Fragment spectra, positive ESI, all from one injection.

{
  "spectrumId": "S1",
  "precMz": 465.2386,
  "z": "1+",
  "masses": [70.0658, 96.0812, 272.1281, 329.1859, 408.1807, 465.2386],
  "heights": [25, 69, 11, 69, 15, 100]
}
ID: Composition C27H33N2O5+; not identified further. RT 2.0 min.
Peaks: 465.2386 C27H33N2O5+ precursor; 408.1807 C24H26NO5+ (C3H7N lost); 329.1859 C19H25N2O3+ (C8H8O2 lost); 272.1281 C16H18NO3+ (C11H15NO2 lost); 96.0812 C6H10N+; 70.0658 C4H8N+

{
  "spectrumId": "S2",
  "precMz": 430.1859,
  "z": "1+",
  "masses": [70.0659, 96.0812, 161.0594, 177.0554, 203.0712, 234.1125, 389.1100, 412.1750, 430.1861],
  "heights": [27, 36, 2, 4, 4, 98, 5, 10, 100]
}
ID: Tentative composition C23H28NO7+. This ion alone may not settle the call. RT 2.0 min.
Peaks: 430.1861 C23H28NO7+ precursor; 412.1750 C23H26NO6+ (H2O lost); 234.1125 C13H16NO3+ (C10H12O4 lost); 203.0712 C12H11O3+; 96.0812 C6H10N+; 70.0659 C4H8N+

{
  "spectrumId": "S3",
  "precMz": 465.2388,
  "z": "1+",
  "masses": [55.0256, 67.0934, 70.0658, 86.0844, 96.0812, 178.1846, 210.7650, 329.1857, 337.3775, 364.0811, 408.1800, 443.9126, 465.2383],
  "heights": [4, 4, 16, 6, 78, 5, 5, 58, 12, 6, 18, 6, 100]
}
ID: Composition C27H33N2O5+; not identified further. RT 3.0 min.
Peaks: 465.2383 C27H33N2O5+ precursor; 408.1800 C24H26NO5+ (C3H7N lost); 329.1857 C19H25N2O3+ (C8H8O2 lost); 96.0812 C6H10N+; 70.0658 C4H8N+

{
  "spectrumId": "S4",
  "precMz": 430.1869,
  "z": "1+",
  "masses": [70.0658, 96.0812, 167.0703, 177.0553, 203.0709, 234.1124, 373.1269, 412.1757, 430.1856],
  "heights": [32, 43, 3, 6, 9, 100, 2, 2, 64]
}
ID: Unassigned. RT 3.3 min.

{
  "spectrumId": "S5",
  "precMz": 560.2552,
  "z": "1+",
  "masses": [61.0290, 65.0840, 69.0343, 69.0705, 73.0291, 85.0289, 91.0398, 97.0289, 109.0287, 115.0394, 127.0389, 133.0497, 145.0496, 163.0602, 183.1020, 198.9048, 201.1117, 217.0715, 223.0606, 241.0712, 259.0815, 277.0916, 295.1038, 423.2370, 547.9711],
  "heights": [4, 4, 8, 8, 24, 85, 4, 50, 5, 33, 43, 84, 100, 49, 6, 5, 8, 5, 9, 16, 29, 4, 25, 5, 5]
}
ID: Likely formula C22H38O15 ([M+NH4]+, ion C22H42NO15+). RT 3.5 min.
Peaks: 295.1038 C11H19O9+; 259.0815 C11H15O7+; 241.0712 C11H13O6+; 223.0606 C11H11O5+; 217.0715 C9H13O6+; 201.1117 C10H17O4+; 183.1020 C10H15O3+; 163.0602 C6H11O5+; 145.0496 C6H9O4+; 133.0497 C5H9O4+; 127.0389 C6H7O3+; 115.0394 C5H7O3+; 109.0287 C6H5O2+; 97.0289 C5H5O2+; 91.0398 C3H7O3+; 85.0289 C4H5O2+; 73.0291 C3H5O2+; 69.0705 C5H9+; 69.0343 C4H5O+; 61.0290 C2H5O2+

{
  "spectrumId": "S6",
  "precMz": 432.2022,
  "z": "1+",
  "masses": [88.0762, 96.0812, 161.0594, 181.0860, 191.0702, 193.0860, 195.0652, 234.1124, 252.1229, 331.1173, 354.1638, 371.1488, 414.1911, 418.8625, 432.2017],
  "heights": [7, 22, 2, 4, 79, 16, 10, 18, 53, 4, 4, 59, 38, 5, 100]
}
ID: Composition C23H30NO7+; not identified further. RT 4.4 min.
Peaks: 432.2017 C23H30NO7+ precursor; 414.1911 C23H28NO6+ (H2O lost); 371.1488 C21H23O6+ (C2H7NO lost); 331.1173 C18H19O6+ (C5H11NO lost); 252.1229 C13H18NO4+ (C10H12O3 lost); 234.1124 C13H16NO3+ (C10H14O4 lost); 195.0652 C10H11O4+; 193.0860 C11H13O3+; 191.0702 C11H11O3+; 181.0860 C10H13O3+; 96.0812 C6H10N+; 88.0762 C4H10NO+

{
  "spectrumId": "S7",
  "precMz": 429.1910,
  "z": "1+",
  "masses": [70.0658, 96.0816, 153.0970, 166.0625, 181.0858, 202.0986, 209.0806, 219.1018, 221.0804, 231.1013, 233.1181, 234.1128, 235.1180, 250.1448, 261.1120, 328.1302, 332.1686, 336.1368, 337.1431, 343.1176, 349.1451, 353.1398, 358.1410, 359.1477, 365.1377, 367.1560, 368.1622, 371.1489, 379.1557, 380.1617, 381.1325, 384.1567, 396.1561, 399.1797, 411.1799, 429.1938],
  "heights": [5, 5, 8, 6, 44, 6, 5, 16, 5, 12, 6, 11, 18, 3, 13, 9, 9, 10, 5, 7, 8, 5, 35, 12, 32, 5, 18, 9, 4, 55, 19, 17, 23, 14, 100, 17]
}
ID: Composition C24H29O7+; not identified further. RT 5.1 min.
Peaks: 429.1938 C24H29O7+ precursor; 411.1799 C24H27O6+ (H2O lost); 399.1797 C23H27O6+ (CH2O lost); 396.1561 C23H24O6+•; 384.1567 C22H24O6+•; 380.1617 C23H24O5+•; 379.1557 C23H23O5+ (CH6O2 lost); 371.1489 C21H23O6+ (C3H6O lost); 368.1622 C22H24O5+•; 365.1377 C22H21O5+ (C2H8O2 lost); 358.1410 C20H22O6+•; 353.1398 C21H21O5+ (C3H8O2 lost); 349.1451 C22H21O4+ (C2H8O3 lost); 343.1176 C19H19O6+ (C5H10O lost); 337.1431 C21H21O4+ (C3H8O3 lost); 261.1120 C15H17O4+ (C9H12O3 lost); 235.1180 C10H19O6+ (C14H10O lost); 233.1181 C14H17O3+ (C10H12O4 lost); 231.1013 C14H15O3+ (C10H14O4 lost); 221.0804 C12H13O4+; 219.1018 C13H15O3+; 209.0806 C11H13O4+; 181.0858 C10H13O3+

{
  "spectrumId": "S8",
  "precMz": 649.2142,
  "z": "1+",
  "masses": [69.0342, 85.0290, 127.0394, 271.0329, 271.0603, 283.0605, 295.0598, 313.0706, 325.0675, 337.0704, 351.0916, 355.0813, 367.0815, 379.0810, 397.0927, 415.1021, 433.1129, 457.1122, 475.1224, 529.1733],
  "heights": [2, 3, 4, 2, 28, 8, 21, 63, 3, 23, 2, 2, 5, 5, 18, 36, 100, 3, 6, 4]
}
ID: Likely formula C31H36O15 ([M+H]+, ion C31H37O15+). Likely class: Flavonoids. RT 5.6 min.
Peaks: 433.1129 C21H21O10+; 415.1021 C21H19O9+; 397.0927 C21H17O8+; 379.0810 C21H15O7+; 367.0815 C20H15O7+; 337.0704 C19H13O6+; 313.0706 C17H13O6+; 295.0598 C17H11O5+; 283.0605 C16H11O5+; 271.0603 C15H11O5+; 127.0394 C6H7O3+

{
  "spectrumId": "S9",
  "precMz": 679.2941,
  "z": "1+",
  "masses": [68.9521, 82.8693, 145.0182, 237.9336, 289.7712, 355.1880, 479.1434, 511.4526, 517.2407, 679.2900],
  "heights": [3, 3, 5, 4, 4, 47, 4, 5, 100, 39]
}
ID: Composition C32H48NaO14+; not identified further. RT 6.0 min.
Peaks: 679.2900 C32H48NaO14+ precursor; 517.2407 C26H38NaO9+ (C6H10O5 lost); 355.1880 C20H28NaO4+

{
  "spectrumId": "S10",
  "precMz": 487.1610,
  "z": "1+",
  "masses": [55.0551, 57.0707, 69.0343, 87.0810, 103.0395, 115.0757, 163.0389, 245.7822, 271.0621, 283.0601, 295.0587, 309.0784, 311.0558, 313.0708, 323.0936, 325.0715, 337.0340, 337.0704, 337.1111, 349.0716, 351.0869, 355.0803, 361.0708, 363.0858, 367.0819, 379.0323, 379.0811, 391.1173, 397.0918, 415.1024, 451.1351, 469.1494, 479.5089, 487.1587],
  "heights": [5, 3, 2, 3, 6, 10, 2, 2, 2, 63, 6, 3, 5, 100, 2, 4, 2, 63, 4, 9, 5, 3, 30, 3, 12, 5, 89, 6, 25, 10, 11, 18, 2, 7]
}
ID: Tentative composition C25H27O10+. May be an in-source fragment. RT 6.3 min.
Peaks: 487.1587 C25H27O10+ precursor; 469.1494 C25H25O9+ (H2O lost); 415.1024 C21H19O9+ (C4H8O lost); 397.0918 C21H17O8+ (C4H10O2 lost); 391.1173 C23H19O6+ (C2H8O4 lost); 367.0819 C20H15O7+ (C5H12O3 lost); 351.0869 C20H15O6+ (C5H12O4 lost); 337.0704 C19H13O6+ (C6H14O4 lost); 313.0708 C17H13O6+ (C8H14O4 lost); 311.0558 C17H11O6+ (C8H16O4 lost); 283.0601 C16H11O5+; 115.0757 C6H11O2+; 103.0395 C4H7O3+; 55.0551 C4H7+

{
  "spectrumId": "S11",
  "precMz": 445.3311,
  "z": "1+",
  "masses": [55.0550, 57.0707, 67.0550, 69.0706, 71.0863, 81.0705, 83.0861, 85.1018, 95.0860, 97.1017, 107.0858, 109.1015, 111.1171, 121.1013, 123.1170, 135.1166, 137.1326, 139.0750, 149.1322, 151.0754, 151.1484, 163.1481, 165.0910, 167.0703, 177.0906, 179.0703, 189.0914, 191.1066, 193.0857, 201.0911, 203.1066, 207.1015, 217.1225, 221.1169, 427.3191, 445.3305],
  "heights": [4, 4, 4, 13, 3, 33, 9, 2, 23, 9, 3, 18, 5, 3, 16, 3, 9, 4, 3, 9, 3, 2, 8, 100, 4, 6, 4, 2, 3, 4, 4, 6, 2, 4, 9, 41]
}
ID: Composition C28H45O4+; not identified further. Likely class: Prenol lipids. RT 7.5 min.
Peaks: 445.3305 C28H45O4+ precursor; 207.1015 C12H15O3+; 203.1066 C13H15O2+; 189.0914 C12H13O2+; 179.0703 C10H11O3+; 167.0703 C9H11O3+; 165.0910 C10H13O2+; 151.0754 C9H11O2+; 139.0750 C8H11O2+; 137.1326 C10H17+; 123.1170 C9H15+; 111.1171 C8H15+; 109.1015 C8H13+; 97.1017 C7H13+; 95.0860 C7H11+; 83.0861 C6H11+; 81.0705 C6H9+; 69.0706 C5H9+; 57.0707 C4H9+

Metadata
Sample origin: Areca catechu
Instrument: Orbitrap Fusion
Material: leaf
Setting: botanical garden, adult live plants
Title: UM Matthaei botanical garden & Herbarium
Keywords: Plant peptides
